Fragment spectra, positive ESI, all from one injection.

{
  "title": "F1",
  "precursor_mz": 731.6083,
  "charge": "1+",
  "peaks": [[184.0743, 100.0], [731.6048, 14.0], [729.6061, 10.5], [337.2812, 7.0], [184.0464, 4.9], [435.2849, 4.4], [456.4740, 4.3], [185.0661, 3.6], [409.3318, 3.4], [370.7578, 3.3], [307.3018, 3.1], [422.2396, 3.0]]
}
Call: sphingomyelin; SM 36:1;O2; C41H83N2O6P; [M+H]+. Sum composition; the individual chains are not resolved. tR 9.0 min.
Assigned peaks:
731.6048 C41H84N2O6P+ (precursor)
184.0743 C5H15NO4P+

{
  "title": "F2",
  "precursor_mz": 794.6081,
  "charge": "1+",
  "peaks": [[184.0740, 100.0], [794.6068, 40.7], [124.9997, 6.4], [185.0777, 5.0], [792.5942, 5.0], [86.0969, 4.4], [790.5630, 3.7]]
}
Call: ether phosphatidylcholine; PC O-38:5; C46H84NO7P; [M+H]+. Only the total of carbons and double bonds is known. tR 9.2 min.
Assigned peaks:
794.6068 C46H85NO7P+ (precursor)
184.0740 C5H15NO4P+
124.9997 C2H6O4P+
86.0969 C5H12N+

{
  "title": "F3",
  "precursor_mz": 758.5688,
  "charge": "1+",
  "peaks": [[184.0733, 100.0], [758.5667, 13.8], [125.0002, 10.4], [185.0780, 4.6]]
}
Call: Level 3: PC 34:2 | C42H80NO8P | [M+H]+. Only the total of carbons and double bonds is known. tR 9.4 min.
Assigned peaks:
758.5667 C42H81NO8P+ (precursor)
184.0733 C5H15NO4P+
125.0002 C2H6O4P+

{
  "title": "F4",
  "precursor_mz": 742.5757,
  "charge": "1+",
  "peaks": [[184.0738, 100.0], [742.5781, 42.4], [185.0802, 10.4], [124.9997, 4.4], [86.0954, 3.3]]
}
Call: [M+H]+ of PC O-34:3, C42H80NO7P (rule-based lipid annotation). Only the total of carbons and double bonds is known. tR 9.4 min.
Assigned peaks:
742.5781 C42H81NO7P+ (precursor)
185.0802 C9H13O4+
184.0738 C5H15NO4P+
124.9997 C2H6O4P+

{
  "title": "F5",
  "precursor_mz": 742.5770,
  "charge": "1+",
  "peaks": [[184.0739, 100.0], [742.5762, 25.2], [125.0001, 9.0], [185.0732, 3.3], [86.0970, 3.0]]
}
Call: [M+H]+ of PC O-34:3, C42H80NO7P (rule-based lipid annotation). tR 9.4 min.
Assigned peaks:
742.5762 C42H81NO7P+ (precursor)
184.0739 C5H15NO4P+
125.0001 C2H6O4P+

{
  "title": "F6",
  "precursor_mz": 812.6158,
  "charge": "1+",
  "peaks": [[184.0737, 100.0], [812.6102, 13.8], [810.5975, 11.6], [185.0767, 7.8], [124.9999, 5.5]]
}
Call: Fragments are those of a phosphatidylcholine. Mass fits PC 38:3, C46H86NO8P, as [M+H]+. Only the total of carbons and double bonds is known. tR 9.5 min.
Assigned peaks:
812.6102 C46H87NO8P+ (precursor)
184.0737 C5H15NO4P+
124.9999 C2H6O4P+

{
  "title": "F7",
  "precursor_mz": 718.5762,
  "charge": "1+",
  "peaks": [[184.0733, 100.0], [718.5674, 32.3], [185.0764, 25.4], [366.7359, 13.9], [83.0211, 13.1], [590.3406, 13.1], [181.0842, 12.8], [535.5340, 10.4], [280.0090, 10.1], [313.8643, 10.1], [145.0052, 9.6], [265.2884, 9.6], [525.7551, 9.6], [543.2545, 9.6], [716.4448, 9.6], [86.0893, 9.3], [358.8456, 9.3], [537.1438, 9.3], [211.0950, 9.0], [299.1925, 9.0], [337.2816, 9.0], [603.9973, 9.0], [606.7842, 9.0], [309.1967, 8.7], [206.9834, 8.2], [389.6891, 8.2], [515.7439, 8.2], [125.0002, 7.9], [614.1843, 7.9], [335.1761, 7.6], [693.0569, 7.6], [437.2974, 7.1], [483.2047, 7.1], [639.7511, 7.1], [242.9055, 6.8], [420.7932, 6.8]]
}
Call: Level 3: PC O-32:1 | C40H80NO7P | [M+H]+. Sum composition; the individual chains are not resolved. tR 9.5 min.
Assigned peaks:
335.1761 C19H28O3P+
265.2884 C19H37+
184.0733 C5H15NO4P+
145.0052 C5H6O3P+
125.0002 C2H6O4P+

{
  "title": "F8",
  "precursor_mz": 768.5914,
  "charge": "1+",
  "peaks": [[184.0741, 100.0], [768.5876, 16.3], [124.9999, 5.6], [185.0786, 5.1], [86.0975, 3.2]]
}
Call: [M+H]+ of PC O-36:4, C44H82NO7P (rule-based lipid annotation). tR 9.5 min.
Assigned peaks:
768.5876 C44H83NO7P+ (precursor)
184.0741 C5H15NO4P+
124.9999 C2H6O4P+

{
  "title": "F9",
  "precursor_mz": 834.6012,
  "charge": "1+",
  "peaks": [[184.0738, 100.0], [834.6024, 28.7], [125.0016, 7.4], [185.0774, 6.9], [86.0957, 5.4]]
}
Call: Composition C46H86NNaO8P+; not identified further. Another ion of the same compound would help confirm this. Confidence 0.97. tR 9.5 min.
Assigned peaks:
834.6024 C46H86NNaO8P+ (precursor)
86.0957 C5H12N+

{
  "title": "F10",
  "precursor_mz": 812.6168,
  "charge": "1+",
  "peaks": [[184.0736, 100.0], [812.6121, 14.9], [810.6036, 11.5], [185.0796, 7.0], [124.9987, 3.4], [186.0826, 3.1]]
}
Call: PC 38:3, C46H86NO8P, [M+H]+; phosphatidylcholine by its class-specific fragments. tR 9.6 min.
Assigned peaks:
812.6121 C46H87NO8P+ (precursor)
184.0736 C5H15NO4P+

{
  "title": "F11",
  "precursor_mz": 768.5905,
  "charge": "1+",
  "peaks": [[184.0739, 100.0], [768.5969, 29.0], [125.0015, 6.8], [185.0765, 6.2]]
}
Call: ether phosphatidylcholine; PC O-36:4; C44H82NO7P; [M+H]+. tR 9.6 min.
Assigned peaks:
768.5969 C44H83NO7P+ (precursor)
184.0739 C5H15NO4P+

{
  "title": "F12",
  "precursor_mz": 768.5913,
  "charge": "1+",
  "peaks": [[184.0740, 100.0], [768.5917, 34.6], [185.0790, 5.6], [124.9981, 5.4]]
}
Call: Level 3: PC O-36:4 | C44H82NO7P | [M+H]+. tR 9.6 min.
Assigned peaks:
768.5917 C44H83NO7P+ (precursor)
184.0740 C5H15NO4P+

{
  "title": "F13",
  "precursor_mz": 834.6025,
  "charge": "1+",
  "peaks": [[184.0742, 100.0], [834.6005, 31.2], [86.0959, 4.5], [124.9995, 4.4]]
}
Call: Composition C46H86NNaO8P+; not identified further. Another ion of the same compound would help confirm this. Confidence 0.91. tR 9.6 min.
Assigned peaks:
834.6005 C46H86NNaO8P+ (precursor)
86.0959 C5H12N+

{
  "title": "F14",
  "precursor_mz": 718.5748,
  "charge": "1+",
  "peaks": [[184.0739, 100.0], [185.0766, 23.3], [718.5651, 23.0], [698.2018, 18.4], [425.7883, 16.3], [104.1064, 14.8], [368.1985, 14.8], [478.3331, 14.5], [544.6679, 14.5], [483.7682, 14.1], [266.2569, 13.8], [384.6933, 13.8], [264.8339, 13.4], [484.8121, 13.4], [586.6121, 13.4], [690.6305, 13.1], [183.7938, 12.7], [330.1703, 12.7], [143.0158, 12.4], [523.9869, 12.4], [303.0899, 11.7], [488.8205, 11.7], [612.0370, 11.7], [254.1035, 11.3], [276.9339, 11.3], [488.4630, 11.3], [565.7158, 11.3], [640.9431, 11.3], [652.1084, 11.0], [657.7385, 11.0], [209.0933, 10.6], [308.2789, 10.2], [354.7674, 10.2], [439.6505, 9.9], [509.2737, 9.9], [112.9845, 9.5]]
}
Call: [M+H]+ of PC O-32:1, C40H80NO7P (rule-based lipid annotation). tR 9.7 min.
Assigned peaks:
478.3331 C24H49NO6P+
368.1985 C19H31NO4P+
209.0933 C8H18O4P+
184.0739 C5H15NO4P+
104.1064 C5H14NO+

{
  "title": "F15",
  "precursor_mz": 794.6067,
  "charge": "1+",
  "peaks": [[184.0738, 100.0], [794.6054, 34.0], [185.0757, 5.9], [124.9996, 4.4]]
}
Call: ether phosphatidylcholine; PC O-38:5; C46H84NO7P; [M+H]+. Sum composition; the individual chains are not resolved. tR 9.7 min.
Assigned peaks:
794.6054 C46H85NO7P+ (precursor)
184.0738 C5H15NO4P+
124.9996 C2H6O4P+

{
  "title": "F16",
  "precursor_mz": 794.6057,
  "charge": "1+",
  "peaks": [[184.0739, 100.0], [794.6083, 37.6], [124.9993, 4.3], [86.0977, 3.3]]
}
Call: Level 3: PC O-38:5 | C46H84NO7P | [M+H]+. Only the total of carbons and double bonds is known. tR 9.8 min.
Assigned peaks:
794.6083 C46H85NO7P+ (precursor)
184.0739 C5H15NO4P+
124.9993 C2H6O4P+

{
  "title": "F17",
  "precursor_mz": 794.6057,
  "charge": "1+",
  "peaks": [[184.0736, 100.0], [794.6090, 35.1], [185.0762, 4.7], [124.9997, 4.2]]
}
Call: [M+H]+ of PC O-38:5, C46H84NO7P (rule-based lipid annotation). tR 9.8 min.
Assigned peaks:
794.6090 C46H85NO7P+ (precursor)
184.0736 C5H15NO4P+
124.9997 C2H6O4P+

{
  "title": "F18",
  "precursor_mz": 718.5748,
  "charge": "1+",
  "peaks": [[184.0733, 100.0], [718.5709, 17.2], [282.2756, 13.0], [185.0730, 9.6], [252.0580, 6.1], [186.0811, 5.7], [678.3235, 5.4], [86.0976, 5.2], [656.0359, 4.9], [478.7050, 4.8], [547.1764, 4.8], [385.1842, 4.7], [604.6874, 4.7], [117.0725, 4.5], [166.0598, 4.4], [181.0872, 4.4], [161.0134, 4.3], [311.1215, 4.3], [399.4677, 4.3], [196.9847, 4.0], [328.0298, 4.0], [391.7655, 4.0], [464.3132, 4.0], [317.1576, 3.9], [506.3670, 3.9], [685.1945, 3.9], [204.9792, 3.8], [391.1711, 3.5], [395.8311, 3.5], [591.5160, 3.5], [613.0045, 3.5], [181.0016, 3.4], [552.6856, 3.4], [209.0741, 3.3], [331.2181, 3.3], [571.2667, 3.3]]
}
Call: ether phosphatidylcholine; PC O-32:1; C40H80NO7P; [M+H]+. tR 9.8 min.
Assigned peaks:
718.5709 C40H81NO7P+ (precursor)
464.3132 C23H47NO6P+
196.9847 C4H6O7P+
184.0733 C5H15NO4P+
181.0872 C10H13O3+
86.0976 C5H12N+

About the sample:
Organism: Homo sapiens
MS platform: maXis 4G
Preparation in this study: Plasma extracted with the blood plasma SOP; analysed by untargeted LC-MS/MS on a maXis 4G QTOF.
Clinical group: healthy
Material: blood plasma
Dataset: Nobel twin study blood plasma
Tags: blood, serum, twins, NAFLD, Cirrhosis
